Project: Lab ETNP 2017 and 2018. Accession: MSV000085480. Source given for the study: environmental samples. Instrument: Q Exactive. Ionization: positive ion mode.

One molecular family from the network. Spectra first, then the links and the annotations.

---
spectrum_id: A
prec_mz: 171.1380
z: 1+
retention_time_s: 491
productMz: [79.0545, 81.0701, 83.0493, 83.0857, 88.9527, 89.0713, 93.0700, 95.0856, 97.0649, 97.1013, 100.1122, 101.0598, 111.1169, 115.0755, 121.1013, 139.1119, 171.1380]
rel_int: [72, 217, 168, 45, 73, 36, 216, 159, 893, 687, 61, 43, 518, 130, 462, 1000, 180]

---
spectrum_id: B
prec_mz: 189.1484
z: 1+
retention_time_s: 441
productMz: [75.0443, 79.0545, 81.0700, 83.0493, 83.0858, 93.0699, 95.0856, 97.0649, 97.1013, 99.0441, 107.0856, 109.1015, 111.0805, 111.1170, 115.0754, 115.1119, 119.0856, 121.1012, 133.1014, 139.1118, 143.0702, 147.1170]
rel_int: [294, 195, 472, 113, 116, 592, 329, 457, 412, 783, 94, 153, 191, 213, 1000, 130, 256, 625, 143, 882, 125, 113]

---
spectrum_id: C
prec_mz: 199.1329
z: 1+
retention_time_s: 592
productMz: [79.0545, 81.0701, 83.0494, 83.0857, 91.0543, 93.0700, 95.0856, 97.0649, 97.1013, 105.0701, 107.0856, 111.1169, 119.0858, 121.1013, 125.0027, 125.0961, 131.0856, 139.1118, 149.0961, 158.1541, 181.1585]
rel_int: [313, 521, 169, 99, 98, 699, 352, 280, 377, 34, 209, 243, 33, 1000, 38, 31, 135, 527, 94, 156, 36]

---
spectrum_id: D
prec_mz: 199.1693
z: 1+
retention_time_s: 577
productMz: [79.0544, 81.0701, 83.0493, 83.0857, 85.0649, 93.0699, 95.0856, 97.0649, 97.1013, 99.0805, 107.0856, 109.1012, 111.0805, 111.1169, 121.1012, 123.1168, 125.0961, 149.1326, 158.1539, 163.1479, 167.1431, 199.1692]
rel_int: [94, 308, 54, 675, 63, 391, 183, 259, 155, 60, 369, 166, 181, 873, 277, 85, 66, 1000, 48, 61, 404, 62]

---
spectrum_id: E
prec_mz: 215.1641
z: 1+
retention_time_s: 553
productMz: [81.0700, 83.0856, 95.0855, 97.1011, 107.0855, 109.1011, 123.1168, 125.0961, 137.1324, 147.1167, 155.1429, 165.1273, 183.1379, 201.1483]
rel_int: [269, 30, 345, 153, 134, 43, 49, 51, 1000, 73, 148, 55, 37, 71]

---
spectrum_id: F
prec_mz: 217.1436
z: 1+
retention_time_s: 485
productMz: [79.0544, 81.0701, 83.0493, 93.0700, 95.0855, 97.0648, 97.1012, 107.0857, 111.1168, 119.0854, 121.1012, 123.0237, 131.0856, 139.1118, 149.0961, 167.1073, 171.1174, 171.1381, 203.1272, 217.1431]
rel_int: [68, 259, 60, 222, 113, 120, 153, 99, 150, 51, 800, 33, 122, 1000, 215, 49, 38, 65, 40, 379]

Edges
F vs A: delta m/z 46.0056, +CH2O2
F vs B: delta m/z 27.9952, +CO
C vs A: delta m/z 27.9949, +CO
D vs A: delta m/z 28.0313, +C2H4
E vs C: delta m/z 16.0312, +CH4

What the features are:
F: Tentative: 10-Methoxy-10-oxodecanoic acid (C11H20O4, [M+H]+), COC(=O)CCCCCCCCC(=O)O, or a close isomer. Compound class: Organic acids and derivatives / Hydroxy acids and derivatives.
A: Peaks explained: 139.1119 C9H15O+, 111.1169 C8H15+, 97.1013 C7H13+, 97.0649 C6H9O+. Ion formula C10H19O2+; adduct and structure open.
B: Ion C10H21O3+, likely [M+H]+ of C10H20O3; structure open.
C: Ion formula C11H19O3+; adduct and structure open.
D: Assigned ions: 149.1326 C11H17+, 111.1169 C8H15+, 83.0857 C6H11+. Ion C12H23O2+, likely [M+H]+ of C12H22O2; structure open.
E: Ion C12H23O3+, likely [M+H]+ of C12H22O3; structure open.
